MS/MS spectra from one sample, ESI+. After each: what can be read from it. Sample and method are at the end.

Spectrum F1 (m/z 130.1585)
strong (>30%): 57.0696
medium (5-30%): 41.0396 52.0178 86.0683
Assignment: Fragment formulas: 57.0696 C4H9+, 41.0396 C3H5+. Composition C8H20N+; not identified further. Class: Organonitrogen compounds. Eluted at 0.4 min.

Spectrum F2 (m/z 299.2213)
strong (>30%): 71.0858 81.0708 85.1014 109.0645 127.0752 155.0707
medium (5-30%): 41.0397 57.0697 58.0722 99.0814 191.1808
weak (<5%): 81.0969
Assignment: Peaks explained: 155.0707 C8H11O3+, 109.0645 C7H9O+, 81.0708 C6H9+, 71.0858 C5H11+. Likely formula C17H30O4 ([M+H]+, ion C17H31O4+). Eluted at 0.5 min.
Candidates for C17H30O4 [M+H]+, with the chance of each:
2-(7-methyloctoxycarbonyl)cyclohexane-1-carboxylic acid, CC(C)CCCCCCOC(=O)C1CCCCC1C(=O)O (in silico): 0.07
Mono-isononyl-cyclohexane-1,2-dicarboxylate, CCCCC(C)CCCOC(=O)C1CCCCC1C(=O)O: 0.05
none of these: 0.88

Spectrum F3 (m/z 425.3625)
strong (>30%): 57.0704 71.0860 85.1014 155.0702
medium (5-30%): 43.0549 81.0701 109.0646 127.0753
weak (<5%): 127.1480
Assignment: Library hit: DINCH; C26H48O4; [M+H]+; CC(C)CCCCCCOC(=O)C1CCCCC1C(=O)OCCCCCCC(C)C. Eluted at 0.6 min.

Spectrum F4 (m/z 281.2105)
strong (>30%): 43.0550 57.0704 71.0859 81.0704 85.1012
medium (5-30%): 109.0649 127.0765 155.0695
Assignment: Peaks explained: 71.0859 C5H11+, 57.0704 C4H9+, 43.0550 C3H7+. Composition C17H29O3+; not identified further. Eluted at 0.7 min.

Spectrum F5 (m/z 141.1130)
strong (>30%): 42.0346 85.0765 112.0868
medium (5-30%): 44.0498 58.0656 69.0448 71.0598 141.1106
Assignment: Level 2: Methenamine | C6H12N4 | [M+H]+ | C1N2CN3CN1CN(C2)C3. Class: Organoheterocyclic compounds / Triazinanes. Eluted at 0.8 min.

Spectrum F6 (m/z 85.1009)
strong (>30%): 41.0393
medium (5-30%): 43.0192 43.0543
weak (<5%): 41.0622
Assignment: Composition C6H13+; not identified further. Eluted at 1.5 min.
Candidates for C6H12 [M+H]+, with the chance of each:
4-Methyl-1-pentene, C=CCC(C)C: 0.15
none of these: 0.85

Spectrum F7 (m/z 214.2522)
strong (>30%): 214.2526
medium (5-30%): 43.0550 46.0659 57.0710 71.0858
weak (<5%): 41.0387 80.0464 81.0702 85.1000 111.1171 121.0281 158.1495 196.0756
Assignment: N,N-Dimethyldodecylamine, CCCCCCCCCCCCN(C)C or a close isomer (C14H31N, [M+H]+). Class: Organonitrogen compounds. Eluted at 1.5 min.
Candidates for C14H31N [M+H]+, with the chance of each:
N,N-Dimethyldodecylamine, CCCCCCCCCCCCN(C)C: 0.97
none of these: 0.03

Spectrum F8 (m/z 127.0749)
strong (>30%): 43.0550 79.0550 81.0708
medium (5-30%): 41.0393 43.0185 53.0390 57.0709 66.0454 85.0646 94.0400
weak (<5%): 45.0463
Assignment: Fragment formulas: 81.0708 C6H9+, 79.0550 C6H7+. Composition C7H11O2+; not identified further. Eluted at 1.6 min.

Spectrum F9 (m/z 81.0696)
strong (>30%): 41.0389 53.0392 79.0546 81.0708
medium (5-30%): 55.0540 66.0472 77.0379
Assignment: Ion formula probably C6H9+. Eluted at 2.2 min.

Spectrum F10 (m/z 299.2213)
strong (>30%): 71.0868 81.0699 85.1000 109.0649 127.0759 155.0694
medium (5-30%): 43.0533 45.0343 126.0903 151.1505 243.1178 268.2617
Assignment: Likely formula C17H30O4 ([M+H]+, ion C17H31O4+). Eluted at 2.3 min.
Candidates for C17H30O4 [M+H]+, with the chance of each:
2-(7-methyloctoxycarbonyl)cyclohexane-1-carboxylic acid, CC(C)CCCCCCOC(=O)C1CCCCC1C(=O)O (in silico): 0.07
Mono-isononyl-cyclohexane-1,2-dicarboxylate, CCCCC(C)CCCOC(=O)C1CCCCC1C(=O)O: 0.05
none of these: 0.88

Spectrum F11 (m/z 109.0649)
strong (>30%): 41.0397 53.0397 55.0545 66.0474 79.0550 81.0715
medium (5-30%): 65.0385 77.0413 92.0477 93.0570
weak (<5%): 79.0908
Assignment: Composition C7H9O+; not identified further. Eluted at 2.4 min.

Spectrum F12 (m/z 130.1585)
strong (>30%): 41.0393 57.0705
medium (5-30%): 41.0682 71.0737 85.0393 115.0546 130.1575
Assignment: Composition C8H20N+; not identified further. Class: Organonitrogen compounds. Eluted at 2.5 min.

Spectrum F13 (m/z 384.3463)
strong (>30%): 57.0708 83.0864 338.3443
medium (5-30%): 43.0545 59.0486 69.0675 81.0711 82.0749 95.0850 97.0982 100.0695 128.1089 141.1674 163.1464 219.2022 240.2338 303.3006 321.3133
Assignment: Composition C23H46NO3+; not identified further. Eluted at 2.9 min.

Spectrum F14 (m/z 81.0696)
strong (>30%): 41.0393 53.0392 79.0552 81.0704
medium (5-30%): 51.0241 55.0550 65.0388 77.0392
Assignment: Ion formula probably C6H9+. Co-elutes with F13, which gives this ion as a fragment: possibly formed in the source. Eluted at 2.9 min.

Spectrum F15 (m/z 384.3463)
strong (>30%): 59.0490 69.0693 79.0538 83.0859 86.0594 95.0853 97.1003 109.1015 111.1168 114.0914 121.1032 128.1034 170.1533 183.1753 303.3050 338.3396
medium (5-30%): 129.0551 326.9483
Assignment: Likely formula C23H45NO3 ([M+H]+, ion C23H46NO3+). Eluted at 4.8 min.

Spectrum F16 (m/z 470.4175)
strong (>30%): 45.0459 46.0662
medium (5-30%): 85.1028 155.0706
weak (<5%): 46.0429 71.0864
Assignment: No confident match or formula. Eluted at 5.6 min.

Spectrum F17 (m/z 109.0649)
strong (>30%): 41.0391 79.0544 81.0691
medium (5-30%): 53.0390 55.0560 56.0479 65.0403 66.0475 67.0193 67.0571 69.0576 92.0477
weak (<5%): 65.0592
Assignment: Composition C7H9O+; not identified further. This ion alone may not settle the call. Eluted at 5.6 min.

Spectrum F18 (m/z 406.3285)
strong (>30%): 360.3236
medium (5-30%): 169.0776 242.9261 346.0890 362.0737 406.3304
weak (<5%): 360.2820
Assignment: Composition C23H45NNaO3+; not identified further. This ion alone may not settle the call. Eluted at 12.4 min.

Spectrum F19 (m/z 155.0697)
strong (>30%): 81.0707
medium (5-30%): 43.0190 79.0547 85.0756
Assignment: Main product ions: 81.0707 C6H9+, 79.0547 C6H7+, 43.0190 C2H3O+. Composition C8H11O3+; not identified further. Eluted at 22.8 min.

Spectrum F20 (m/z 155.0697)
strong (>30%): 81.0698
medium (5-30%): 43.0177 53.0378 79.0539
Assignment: Composition C8H11O3+; not identified further. Eluted at 23.3 min.

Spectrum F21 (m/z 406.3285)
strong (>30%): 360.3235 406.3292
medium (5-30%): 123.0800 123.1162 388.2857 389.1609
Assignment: No annotation. Eluted at 25.7 min.

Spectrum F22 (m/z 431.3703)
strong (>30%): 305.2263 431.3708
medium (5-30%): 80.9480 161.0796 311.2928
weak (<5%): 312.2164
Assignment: No annotation. Eluted at 54.5 min.

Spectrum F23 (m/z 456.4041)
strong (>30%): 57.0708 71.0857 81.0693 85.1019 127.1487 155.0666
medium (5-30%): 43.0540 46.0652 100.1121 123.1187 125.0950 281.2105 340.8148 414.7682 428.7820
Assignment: Likely formula C27H50O4 ([M+NH4]+, ion C27H54NO4+). Eluted at 60.2 min.
Candidates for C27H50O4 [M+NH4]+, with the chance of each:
2-O-(8-methylnonyl) 1-O-nonyl cyclohexane-1,2-dicarboxylate, CCCCCCCCCOC(=O)C1CCCCC1C(=O)OCCCCCCCC(C)C: 0.14
CC(C)CCCCCCCCOC(=O)C1CCCCC1C(=O)OCCCCCC(C)C: 0.14
1-O-decyl 2-O-(7-methyloctyl) cyclohexane-1,2-dicarboxylate, CCCCCCCCCCOC(=O)C1CCCCC1C(=O)OCCCCCCC(C)C: 0.14
CCCCOC(=O)C1CCCCC1C(=O)OCCCCCCCCCCCCC(C)C: 0.09
CC(C)CCCCCCCOC(=O)C1CCCCC1C(=O)OCCCCCCC(C)C (in silico): 0.08
none of these: 0.41

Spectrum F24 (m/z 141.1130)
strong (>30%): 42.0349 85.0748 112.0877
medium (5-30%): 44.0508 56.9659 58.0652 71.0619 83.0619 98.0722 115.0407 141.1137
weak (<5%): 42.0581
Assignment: Ion formula probably C6H13N4+. This ion alone may not settle the call. Eluted at 61.0 min.

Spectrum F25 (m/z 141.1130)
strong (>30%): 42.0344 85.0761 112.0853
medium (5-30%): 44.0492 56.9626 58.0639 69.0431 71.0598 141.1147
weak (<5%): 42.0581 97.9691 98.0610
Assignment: Ion formula probably C6H13N4+. This ion alone may not settle the call. Eluted at 64.3 min.

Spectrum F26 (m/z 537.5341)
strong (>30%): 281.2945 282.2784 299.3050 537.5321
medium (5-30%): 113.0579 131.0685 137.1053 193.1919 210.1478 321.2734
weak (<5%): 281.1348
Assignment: Likely formula C34H68N2O2 ([M+H]+, ion C34H69N2O2+). Class: Fatty Acyls. Eluted at 102.4 min.
Candidates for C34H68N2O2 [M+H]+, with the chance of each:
N-[2-(hexadecanoylamino)ethyl]hexadecanamide, CCCCCCCCCCCCCCCC(=O)NCCNC(=O)CCCCCCCCCCCCCCC: 0.56
none of these: 0.44

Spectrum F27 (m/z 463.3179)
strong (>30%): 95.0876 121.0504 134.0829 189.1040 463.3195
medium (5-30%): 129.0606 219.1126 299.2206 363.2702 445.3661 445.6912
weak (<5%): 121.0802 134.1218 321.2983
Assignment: Unknown. Eluted at 103.7 min.

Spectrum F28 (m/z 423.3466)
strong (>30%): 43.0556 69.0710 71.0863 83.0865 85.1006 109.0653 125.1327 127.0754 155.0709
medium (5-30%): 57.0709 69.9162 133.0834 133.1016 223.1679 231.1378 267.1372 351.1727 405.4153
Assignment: Likely formula C26H46O4 ([M+H]+, ion C26H47O4+). Eluted at 105.8 min.

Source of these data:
Source: Homo sapiens
Mass spectrometer: 6545 Q-TOF LC/MS
This injection: a blank or control run
Data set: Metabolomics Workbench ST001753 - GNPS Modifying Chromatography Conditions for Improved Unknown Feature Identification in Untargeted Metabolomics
